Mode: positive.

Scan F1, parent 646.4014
81.0702 [7] C6H9+; 87.0442 [11] C4H7O2+; 89.0599 [68] C4H9O2+; 99.0442 [100] C5H7O2+; 99.0805 [20] C6H11O+; 133.0860 [52] C6H13O3+; 143.1069 [4] C8H15O2+; 177.1123 [10] C8H17O4+; 303.1798 [5] C15H27O6+; 629.3761 [5] C29H57O14+ loss of NH3
What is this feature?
Likely formula C29H56O14 ([M+NH4]+, ion C29H60NO14+). Class: Carboxylic acids and derivatives. Estimated probability 0.99. It comes off at 6.8 min.
Possible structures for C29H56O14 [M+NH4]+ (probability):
C#CCOCCOCCOCCOCCOCCOCCOCCOCCOCCOCCOCCOCCOCCO, p=0.21
not listed, p=0.79

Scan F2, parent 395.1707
157.1015 [27] C12H13+; 229.1228 [31] C15H17O2+ loss of C5H10O6; 257.1175 [32] C16H17O3+ loss of C4H10O5; 271.1333 [37] C17H19O3+ loss of C3H8O5; 299.1283 [38] C18H19O4+ loss of C2H8O4; 317.1385 [46] C18H21O5+ loss of C2H6O3; 331.1543 [29] C19H23O5+ loss of CH2O2 + H2O; 363.1447 [27] C19H23O7+ loss of CH4O; 377.1593 [33] C20H25O7+ loss of H2O; 395.1685 [100] C20H27O8+ (precursor)
Identity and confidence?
Likely formula C20H26O8 ([M+H]+, ion C20H27O8+). Estimated probability 0.95. It comes off at 6.8 min.

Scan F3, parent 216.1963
81.0701 [32] C6H9+ loss of C6H17NO2; 83.0857 [49] C6H11+ loss of C6H15NO2; 95.0856 [24] C7H11+ loss of C5H15NO2; 97.0649 [19] C6H9O+ loss of C6H17NO; 97.1012 [39] C7H13+ loss of C5H13NO2; 107.0856 [33] C8H11+ loss of C4H15NO2; 121.1012 [29] C9H13+ loss of C3H13NO2; 163.1482 [100] C12H19+ loss of 2 H2O + NH3; 181.1587 [48] C12H21O+ loss of H2O + NH3; 198.1853 [21] C12H24NO+ loss of H2O
What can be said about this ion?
Ion formula C12H26NO2+; adduct and structure open. Estimated probability 1.00. It comes off at 6.8 min.

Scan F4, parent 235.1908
101.0962 [100] C6H13O+ loss of C6H14O3; 117.0910 [16] C6H13O2+ loss of C6H14O2; 133.1012 [11] C10H13+ loss of C2H14O4; 159.1381 [39] C9H19O2+ loss of C3H8O2; 175.0755 [11]; 175.1117 [22]; 189.1273 [12]; 193.1222 [9]; 217.0863 [10]; 217.1223 [13]
What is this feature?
Likely formula C12H26O4 ([M+H]+, ion C12H27O4+). Estimated probability 0.92. It comes off at 6.8 min.

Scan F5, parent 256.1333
91.0543 [28] C7H7+ benzyl/tropylium; 95.0491 [4] C6H7O+ loss of C10H11NO; 105.0336 [100] C7H5O+ benzoyl; 117.0699 [54] C9H9+ loss of C7H9NO2; 122.0600 [4] C7H8NO+ loss of C9H10O; 134.0964 [24] C9H12N+ loss of C7H6O2; 238.1228 [14] C16H16NO+ loss of H2O; 239.1067 [4] C16H15O2+ loss of NH3; 239.1285 [5]; 256.1337 [19] C16H18NO2+ (precursor)
Which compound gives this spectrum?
Neutral formula C16H17NO2 ([M+H]+); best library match N-Benzoyl-L-phenylalaninol, SMILES O=C(NC(CO)Cc1ccccc1)c1ccccc1. Isomers are not excluded. It comes off at 6.9 min.

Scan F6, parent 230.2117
81.0701 [6] C6H9+ loss of C7H19NO2; 83.0857 [12] C6H11+ loss of C7H17NO2; 97.1013 [9] C7H13+ loss of C6H15NO2; 107.0856 [8] C8H11+ loss of C5H17NO2; 121.1012 [9] C9H13+ loss of C4H15NO2; 163.1483 [11] C12H19+ loss of CH9NO2; 195.1381 [8]; 198.1853 [73] C12H24NO+ loss of CH4O; 210.1378 [33]; 230.2118 [100] C13H28NO2+ (precursor)
Identity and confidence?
Likely formula C13H27NO2 ([M+H]+, ion C13H28NO2+). Estimated probability 0.96. It comes off at 6.9 min.

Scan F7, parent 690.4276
81.0702 [10] C6H9+; 87.0442 [17] C4H7O2+; 89.0598 [100] C4H9O2+; 99.0442 [93] C5H7O2+; 99.0805 [18] C6H11O+; 131.0702 [6] C6H11O3+; 133.0860 [65] C6H13O3+; 143.1068 [6] C8H15O2+; 177.1122 [20] C8H17O4+; 187.1331 [5] C10H19O3+
Which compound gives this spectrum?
Likely formula C31H60O15 ([M+NH4]+, ion C31H64NO15+). Estimated probability 0.99. It comes off at 6.9 min.
Possible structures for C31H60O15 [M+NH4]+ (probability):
C#CCOCCOCCOCCOCCOCCOCCOCCOCCOCCOCCOCCOCCOCCOCCO, p=0.19
C=CC(=O)OCCOCCOCCOCCOCCOCCOCCOCCOCCOCCOCCOCCOCCOCC, p=0.06
not listed, p=0.75

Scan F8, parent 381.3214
97.1013 [7] C7H13+; 115.1118 [100] C7H15O+; 117.0911 [6] C6H13O2+; 173.1538 [20] C10H21O2+; 191.1642 [100] C10H23O3+ loss of C10H22O3
Which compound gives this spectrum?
Ion formula C20H45O6+; adduct and structure open. Estimated probability 0.99. It comes off at 6.9 min.

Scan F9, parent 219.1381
131.0856 [6] C10H11+ loss of C4H8O2; 137.0961 [100] C9H13O+ loss of C5H6O; 149.0961 [6] C10H13O+ loss of C4H6O; 159.0806 [18] C11H11O+ loss of C3H8O; 163.0754 [16] C10H11O2+ loss of C4H8; 164.0833 [24] C10H12O2+•; 177.0911 [98] C11H13O2+ loss of C3H6; 191.1068 [9] C12H15O2+ loss of C2H4; 201.0910 [13]; 219.1381 [63] C14H19O2+ (precursor)
What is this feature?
Ion formula C14H19O2+; adduct and structure open. Estimated probability 0.99. It comes off at 6.9 min.

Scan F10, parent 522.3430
81.0703 [3] C6H9+; 91.0543 [2]; 93.0700 [4] C7H9+; 95.0492 [2] C6H7O+; 110.0965 [54] C7H12N+; 416.3163 [7] C26H42NO3+ loss of C3H6O4; 434.3268 [16] C26H44NO4+ loss of C3H4O3; 486.3210 [5] C29H44NO5+ loss of 2 H2O; 504.3323 [19] C29H46NO6+ loss of H2O; 522.3430 [100] C29H48NO7+ (precursor)
What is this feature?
Ion formula C29H48NO7+; adduct and structure open. Estimated probability 0.99. It comes off at 7.0 min.

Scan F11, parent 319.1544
199.1119 [32] C14H15O+ loss of C4H8O4; 213.1275 [38] C15H17O+ loss of C3H6O4; 241.1227 [55] C16H17O2+ loss of C2H6O3; 255.1383 [57] C17H19O2+ loss of CH2O2 + H2O; 259.1329 [44] C16H19O3+ loss of C2H4O2; 273.1491 [26] C17H21O3+ loss of CH2O2; 283.1330 [27] C18H19O3+ loss of 2 H2O; 301.1436 [100] C18H21O4+ loss of H2O; 301.1800 [23]; 319.1537 [84] C18H23O5+ (precursor)
What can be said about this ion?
Ion formula C18H23O5+; adduct and structure open. Estimated probability 1.00. It comes off at 7.0 min.

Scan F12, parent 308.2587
87.0442 [18] C4H7O2+; 98.0601 [14] C5H8NO+; 104.0706 [64] C4H10NO2+; 116.0707 [43] C5H10NO2+ loss of C14H24; 170.1176 [45] C9H16NO2+ loss of C10H18; 172.1333 [45] C9H18NO2+ loss of C10H16; 184.1333 [20] C10H18NO2+ loss of C9H16; 238.1803 [36] C14H24NO2+ loss of C5H10; 240.1960 [92] C14H26NO2+ loss of C5H8; 308.2587 [100] C19H34NO2+ (precursor)
What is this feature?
Ion formula C19H34NO2+; adduct and structure open. Estimated probability 1.00. It comes off at 7.1 min.

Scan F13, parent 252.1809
87.0442 [3]; 103.0754 [8] C5H11O2+ loss of C6H15NO3; 117.0546 [100] C5H9O3+ loss of C6H17NO2; 179.0914 [10] C7H15O5+ loss of C4H11N; 235.1541 [9] C11H23O5+ loss of NH3
Identity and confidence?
Ion formula C11H26NO5+; adduct and structure open. Estimated probability 1.00. It comes off at 7.1 min.

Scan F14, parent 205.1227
95.0492 [9] C6H7O+ loss of C7H10O; 109.0649 [100] C7H9O+ loss of C6H8O; 123.0805 [5] C8H11O+ loss of C5H6O; 145.1013 [10] C11H13+ loss of C2H4O2; 159.1169 [7] C12H15+ loss of CH2O2; 163.1118 [7] C11H15O+ loss of C2H2O; 187.0754 [7]; 187.1118 [10] C13H15O+ loss of H2O; 191.0703 [27]; 205.1218 [12] C13H17O2+ (precursor)
Which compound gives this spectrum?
Ion formula C13H17O2+; adduct and structure open. Estimated probability 1.00. It comes off at 7.1 min.

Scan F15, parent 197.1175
81.0701 [9] C6H9+ loss of C5H8O3; 93.0700 [12] C7H9+ loss of C4H8O3; 95.0856 [24] C7H11+ loss of C4H6O3; 105.0700 [14] C8H9+ loss of C3H8O3; 109.1013 [17] C8H13+ loss of C3H4O3; 119.0856 [100] C9H11+ loss of C2H6O3; 123.0805 [73] C8H11O+ loss of C3H6O2; 137.0961 [21] C9H13O+ loss of C2H4O2; 147.0805 [32] C10H11O+ loss of CH6O2; 165.0911 [25] C10H13O2+ loss of CH4O
What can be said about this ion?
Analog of Methyl jasmonate (CCC=CCC1C(=O)CCC1CC(=O)OC); mass difference -28.0313, -C2H4. Formula C11H16O3, [M+H]+. The link is tentative. It comes off at 7.1 min.

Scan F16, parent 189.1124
83.0857 [21] C6H11+ loss of C3H6O4; 97.0649 [47] C6H9O+ loss of C3H8O3; 97.1012 [22] C7H13+ loss of C2H4O4; 111.0805 [81] C7H11O+ loss of C2H6O3; 115.0754 [26] C6H11O2+ loss of C3H6O2; 125.0598 [26] C7H9O2+ loss of C2H8O2; 129.0910 [60] C7H13O2+ loss of C2H4O2; 143.0704 [100] C7H11O3+ loss of C2H6O; 157.0860 [15] C8H13O3+ loss of CH4O; 175.0966 [20] C8H15O4+ loss of CH2
Which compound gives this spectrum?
Likely formula C9H16O4 ([M+H]+, ion C9H17O4+). Estimated probability 0.96. It comes off at 7.1 min.

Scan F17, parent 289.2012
79.0544 [13] C6H7+; 95.0855 [20] C7H11+ loss of C8H18O5; 99.0804 [15] C6H11O+ loss of C9H18O4; 113.0960 [15] C7H13O+ loss of C8H16O4; 129.0545 [19] C6H9O3+ loss of C9H20O2; 155.1066 [17] C9H15O2+ loss of C6H14O3; 175.1480 [17] C13H19+ loss of C2H10O5; 193.1586 [85] C13H21O+ loss of C2H8O4; 221.1536 [100] C14H21O2+ loss of CH8O3; 239.1641 [31] C14H23O3+ loss of CH6O2
Identity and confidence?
Likely formula C15H28O5 ([M+H]+, ion C15H29O5+). Estimated probability 1.00. It comes off at 7.2 min.

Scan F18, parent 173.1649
95.0855 [5] C7H11+ loss of C2H10N2O; 100.0757 [4] C5H10NO+ loss of C4H11N; 109.1012 [7] C8H13+ loss of CH8N2O; 117.1022 [20] C5H13N2O+ loss of C4H8; 122.0192 [4]; 130.1590 [100] C8H20N+ loss of HNCO; 131.0491 [4]; 150.0143 [6]; 156.1382 [13] C9H18NO+ loss of NH3; 173.1647 [82] C9H21N2O+ (precursor)
Identity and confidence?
Likely formula C9H20N2O ([M+H]+, ion C9H21N2O+). Class: Organic carbonic acids and derivatives. Estimated probability 0.97. It comes off at 7.2 min.
Possible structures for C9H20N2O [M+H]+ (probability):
1,1-dibutylurea, CCCCN(CCCC)C(N)=O, p=0.46
not listed, p=0.54

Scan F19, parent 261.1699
83.0493 [15] C5H7O+ loss of C8H18O4; 83.0857 [43] C6H11+ loss of C7H14O5; 101.0598 [19] C5H9O2+ loss of C8H16O3; 111.0441 [100] C6H7O2+ loss of C7H18O3; 115.0754 [74] C6H11O2+ loss of C7H14O3; 129.0546 [51] C6H9O3+ loss of C7H16O2; 143.0703 [61] C7H11O3+ loss of C6H14O2; 147.0652 [19] C6H11O4+ loss of C7H14O; 161.0809 [60] C7H13O4+ loss of C6H12O; 211.1329 [20] C12H19O3+ loss of CH6O2
Which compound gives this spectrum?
Likely formula C13H24O5 ([M+H]+, ion C13H25O5+). Estimated probability 0.99. It comes off at 7.2 min.
Possible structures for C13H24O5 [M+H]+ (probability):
6-O-(6-hydroxyhexyl) 1-O-methyl hexanedioate, COC(=O)CCCCC(=O)OCCCCCCO, p=0.10
not listed, p=0.90

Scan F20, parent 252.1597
121.0648 [3]; 149.0597 [100] C9H9O2+ loss of C5H13NO; 179.0702 [25] C10H11O3+ loss of C4H11N; 220.1332 [87] C13H18NO2+ loss of CH4O
What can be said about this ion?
Likely formula C14H21NO3 ([M+H]+, ion C14H22NO3+). Estimated probability 1.00. It comes off at 7.2 min.
Possible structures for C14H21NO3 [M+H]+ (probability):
CCN(CC)C(=O)c1cccc(C(OC)OC)c1 (in silico), p=0.14
N,N-diethyl-4-methoxy-3-(methoxymethyl)benzamide, CCN(CC)C(=O)c1ccc(OC)c(COC)c1, p=0.04
not listed, p=0.82

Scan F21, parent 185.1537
83.0856 [22] C6H11+ loss of C5H10O2; 85.0649 [34] C5H9O+ loss of C6H12O; 95.0855 [15] C7H11+ loss of C4H10O2; 107.0855 [30] C8H11+ loss of C3H10O2; 109.1012 [39] C8H13+ loss of C3H8O2; 121.1012 [13] C9H13+ loss of C2H8O2; 123.1168 [100] C9H15+ loss of C2H6O2; 127.1117 [18] C8H15O+ loss of C3H6O; 149.1325 [26] C11H17+ loss of 2 H2O; 167.1431 [25] C11H19O+ loss of H2O
What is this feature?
Likely formula C11H20O2 ([M+H]+, ion C11H21O2+). Estimated probability 0.95. It comes off at 7.3 min.

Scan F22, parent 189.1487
75.0443 [28] C3H7O2+ loss of C7H14O; 81.0701 [56] C6H9+ loss of C4H12O3; 93.0699 [49] C7H9+ loss of C3H12O3; 95.0856 [32] C7H11+ loss of C3H10O3; 97.0648 [56] C6H9O+ loss of C4H12O2; 97.1012 [46] C7H13+ loss of C3H8O3; 111.1168 [23] C8H15+ loss of C2H6O3; 115.0754 [34] C6H11O2+ loss of C4H10O; 121.1012 [75] C9H13+ loss of CH8O3; 139.1117 [100] C9H15O+ loss of CH6O2
Which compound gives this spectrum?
Likely formula C10H20O3 ([M+H]+, ion C10H21O3+). Estimated probability 0.99. It comes off at 7.3 min.
Possible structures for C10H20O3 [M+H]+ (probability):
methyl (3r)-3-hydroxynonanoate, CCCCCCC(O)CC(=O)OC, p=0.15
not listed, p=0.85

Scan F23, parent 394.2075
83.0493 [17] C5H7O+; 97.0649 [10] C6H9O+; 111.0441 [100] C6H7O2+; 115.0754 [33] C6H11O2+; 129.0546 [31] C6H9O3+; 143.0703 [40] C7H11O3+; 161.0809 [23] C7H13O4+; 185.0809 [30] C9H13O4+; 217.1072 [89] C10H17O5+ loss of C7H15NO4; 359.1705 [97] C17H27O8+ loss of H2O + NH3
Which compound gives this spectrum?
Likely formula C17H28O9 ([M+NH4]+, ion C17H32NO9+). Estimated probability 1.00. It comes off at 7.3 min.

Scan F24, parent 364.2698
85.0649 [68] C5H9O+; 107.0855 [15] C8H11+; 109.0648 [10] C7H9O+; 121.1011 [10] C9H13+; 123.0804 [5] C8H11O+; 125.0961 [8] C8H13O+; 139.1118 [6] C9H15O+; 149.0961 [16] C10H13O+; 167.1067 [100] C10H15O2+ loss of C8H23NO4; 185.1172 [24] C10H17O3+ loss of C8H21NO3
What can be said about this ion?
Likely formula C18H34O6 ([M+NH4]+, ion C18H38NO6+). Estimated probability 0.99. It comes off at 7.4 min.

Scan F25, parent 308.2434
81.0700 [17] C6H9+; 99.0805 [46] C6H11O+; 101.0597 [23] C5H9O2+; 101.0961 [9] C6H13O+; 115.0754 [41] C6H11O2+ loss of C9H23NO3; 117.0910 [21] C6H13O2+ loss of C9H21NO3; 129.0546 [10] C6H9O3+ loss of C9H25NO2; 157.1224 [100] C9H17O2+ loss of C6H17NO3; 175.1330 [9] C9H19O3+ loss of C6H15NO2; 291.2166 [43] C15H31O5+ loss of NH3
Which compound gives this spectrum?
Likely formula C15H30O5 ([M+NH4]+, ion C15H34NO5+). Estimated probability 0.91. It comes off at 7.4 min.

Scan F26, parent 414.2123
259.1330 [45]; 273.1484 [53] C17H21O3+ loss of C3H11NO5; 287.1278 [58] C17H19O4+ loss of C3H13NO4; 301.1433 [70] C18H21O4+ loss of C2H11NO4; 319.1540 [87] C18H23O5+ loss of C2H9NO3; 329.1382 [46] C19H21O5+ loss of CH11NO3; 333.1698 [61] C19H25O5+ loss of CH7NO3; 347.1491 [82] C19H23O6+ loss of CH9NO2; 365.1593 [72] C19H25O7+ loss of CH7NO; 379.1742 [100] C20H27O7+ loss of H2O + NH3
Annotation?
Likely formula C20H28O8 ([M+NH4]+, ion C20H32NO8+). Estimated probability 0.94. It comes off at 7.4 min.

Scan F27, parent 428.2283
315.1590 [81] C19H23O4+ loss of C2H11NO4; 333.1328 [68] C18H21O6+ loss of C3H13NO2; 333.1700 [86] C19H25O5+ loss of C2H9NO3; 343.1546 [60] C20H23O5+ loss of CH11NO3; 347.1852 [54] C20H27O5+ loss of CH7NO3; 361.1649 [85] C20H25O6+ loss of CH9NO2; 375.1802 [57] C21H27O6+ loss of 2 H2O + NH3; 379.1381 [59]; 379.1762 [60] C20H27O7+ loss of CH7NO; 393.1911 [100] C21H29O7+ loss of H2O + NH3
Which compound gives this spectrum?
Likely formula C21H30O8 ([M+NH4]+, ion C21H34NO8+). Estimated probability 0.91. It comes off at 7.4 min.

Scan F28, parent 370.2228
187.1116 [8] C13H15O+ loss of C6H17NO5; 205.1224 [12] C13H17O2+ loss of C6H15NO4; 233.1174 [16]; 251.1278 [11] C14H19O4+ loss of C5H13NO2; 275.1274 [8] C16H19O4+ loss of C3H13NO2; 317.1745 [8] C19H25O4+ loss of 2 H2O + NH3; 335.1495 [8]; 335.1852 [100] C19H27O5+ loss of H2O + NH3; 353.1587 [9]; 353.1964 [13] C19H29O6+ loss of NH3
What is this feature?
Likely formula C19H28O6 ([M+NH4]+, ion C19H32NO6+). Estimated probability 0.98. It comes off at 7.5 min.

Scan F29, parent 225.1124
105.0335 [44] C7H5O+ loss of C5H12O3; 121.1012 [5] C9H13+ loss of C3H4O4; 149.0598 [100] C9H9O2+ loss of C3H8O2; 207.1379 [4]
Best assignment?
Likely formula C12H16O4 ([M+H]+, ion C12H17O4+). Estimated probability 0.99. It comes off at 7.5 min.
Possible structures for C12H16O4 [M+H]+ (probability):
2-(2-methoxyethoxy)ethyl benzoate, COCCOCCOC(=O)c1ccccc1, p=0.48
not listed, p=0.52

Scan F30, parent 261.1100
89.0598 [3] C4H9O2+ loss of C9H9NaO2; 99.0441 [25] C5H7O2+ loss of C8H11NaO2; 109.1012 [5] C8H13+ loss of C5H5NaO4; 143.0703 [17] C7H11O3+ loss of C6H7NaO; 147.1168 [3] C11H15+ loss of C2H3NaO4; 173.1173 [3] C9H17O3+ loss of C4HNaO; 201.0908 [2] C13H13O2+ loss of H5NaO2; 229.1438 [3]; 243.1383 [2]; 261.1098 [100] C13H18NaO4+ (precursor)
Best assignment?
Ion formula C13H18NaO4+; adduct and structure open. Another ion of the same compound would help confirm this. Estimated probability 0.97. It comes off at 7.5 min.

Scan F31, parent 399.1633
119.0855 [2] C9H11+; 123.0804 [2] C8H11O+; 127.0371 [2] C4H8NaO3+; 173.0960 [2] C12H13O+; 195.0628 [6] C8H12NaO4+; 209.0784 [27] C9H14NaO4+ loss of C8H14O5; 213.0734 [24] C8H14NaO5+ loss of C9H14O4; 295.1152 [36] C13H20NaO6+ loss of C4H8O3; 299.1101 [14] C12H20NaO7+ loss of C5H8O2; 399.1627 [100] C17H28NaO9+ (precursor)
What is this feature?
Likely formula C17H28O9 ([M+Na]+, ion C17H28NaO9+). Estimated probability 0.95. It comes off at 7.5 min.
Possible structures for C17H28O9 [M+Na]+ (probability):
COC(=O)CC(C)OC(=O)CC(C)OC(=O)CC(C)OC(=O)CC(C)O (in silico), p=0.20
not listed, p=0.80

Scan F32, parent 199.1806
83.0856 [11] C6H11+ loss of C5H12N2O; 100.0757 [85] C5H10NO+ loss of C6H13N; 107.0856 [4] C8H11+ loss of C3H12N2O; 117.1022 [6] C5H13N2O+ loss of C6H10; 121.1012 [5] C9H13+ loss of C2H10N2O; 199.1804 [100] C11H23N2O+ (precursor)
What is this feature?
Likely formula C11H22N2O ([M+H]+, ion C11H23N2O+). Estimated probability 0.97. It comes off at 7.5 min.

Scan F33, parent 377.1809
87.0442 [100] C4H7O2+; 101.0598 [59] C5H9O2+; 119.0703 [48] C5H11O3+; 131.0491 [29] C9H7O+; 137.0597 [28] C8H9O2+; 155.0705 [74] C8H11O3+; 173.0808 [32] C8H13O4+; 205.1070 [26] C9H17O5+ loss of C8H12O4; 299.1649 [23]; 359.1863 [30]
Best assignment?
Likely formula C17H28O9 ([M+H]+, ion C17H29O9+). Estimated probability 0.92. It comes off at 7.5 min.

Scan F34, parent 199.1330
93.0698 [16] C7H9+ loss of C4H10O3; 105.0699 [21] C8H9+ loss of C3H10O3; 107.0855 [100] C8H11+ loss of C3H8O3; 109.0647 [28] C7H9O+ loss of C4H10O2; 121.1011 [100] C9H13+ loss of C2H6O3; 131.0854 [10] C10H11+ loss of CH8O3; 139.1116 [10] C9H15O+ loss of C2H4O2; 149.0960 [87] C10H13O+ loss of CH6O2; 167.1066 [24] C10H15O2+ loss of CH4O; 181.1221 [20] C11H17O2+ loss of H2O
What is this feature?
Likely formula C11H18O3 ([M+H]+, ion C11H19O3+). Estimated probability 0.86. It comes off at 7.6 min.

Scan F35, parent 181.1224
79.0544 [13] C6H7+ loss of C5H10O2; 85.0285 [8] C4H5O2+ loss of C7H12; 91.0542 [3]; 93.0699 [21] C7H9+ loss of C4H8O2; 105.0699 [24] C8H9+ loss of C3H8O2; 107.0855 [100] C8H11+ loss of C3H6O2; 121.1011 [91] C9H13+ loss of C2H4O2; 131.0855 [6] C10H11+ loss of CH6O2; 149.0961 [45] C10H13O+ loss of CH4O; 181.1217 [14] C11H17O2+ (precursor)
What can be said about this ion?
Ion formula C11H17O2+; adduct and structure open. Estimated probability 1.00. It comes off at 7.6 min.

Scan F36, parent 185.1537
81.0701 [28] C6H9+ loss of C5H12O2; 83.0857 [15] C6H11+ loss of C5H10O2; 85.0649 [24] C5H9O+ loss of C6H12O; 93.0699 [35] C7H9+ loss of C4H12O2; 107.0856 [40] C8H11+ loss of C3H10O2; 109.1012 [100] C8H13+ loss of C3H8O2; 121.1012 [21] C9H13+ loss of C2H8O2; 123.1168 [20] C9H15+ loss of C2H6O2; 149.1326 [44] C11H17+ loss of 2 H2O; 185.1536 [59] C11H21O2+ (precursor)
Identity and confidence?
Likely formula C11H20O2 ([M+H]+, ion C11H21O2+). Estimated probability 0.90. It comes off at 7.6 min.

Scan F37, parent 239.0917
95.0491 [5] C6H7O+ loss of C6H8O4; 105.0335 [100] C7H5O+ loss of C5H10O4; 117.0545 [40] C5H9O3+ loss of C7H6O2; 123.0803 [4]; 149.0597 [82] C9H9O2+ loss of C3H6O3; 163.0752 [3]
What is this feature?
Likely formula C12H14O5 ([M+H]+, ion C12H15O5+). Estimated probability 0.99. It comes off at 7.6 min.

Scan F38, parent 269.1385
81.0337 [63] C5H5O+ loss of C9H16O4; 121.1011 [25] C9H13+ loss of C5H8O5; 127.0754 [45] C7H11O2+ loss of C7H10O3; 141.0548 [32] C7H9O3+ loss of C7H12O2; 155.0703 [81] C8H11O3+ loss of C6H10O2; 185.0809 [72] C9H13O4+ loss of C5H8O; 191.1067 [27] C12H15O2+ loss of C2H6O3; 209.1167 [25] C12H17O3+ loss of C2H4O2; 251.1646 [26]; 269.1362 [100] C14H21O5+ (precursor)
Which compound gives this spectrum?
Ion formula C14H21O5+; adduct and structure open. Estimated probability 0.97. It comes off at 7.7 min.

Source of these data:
Source given for the study: environmental samples
Acquired on: Q Exactive
Preparation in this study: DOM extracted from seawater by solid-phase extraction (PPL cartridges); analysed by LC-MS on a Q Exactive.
Sample: method: Q Exactive LC-MS; material: coral reef seawater dissolved organic matter; setting: coral reef; extract: solid-phase extraction (PPL)
Project: DOM - Curacao Coral Reef
Keywords: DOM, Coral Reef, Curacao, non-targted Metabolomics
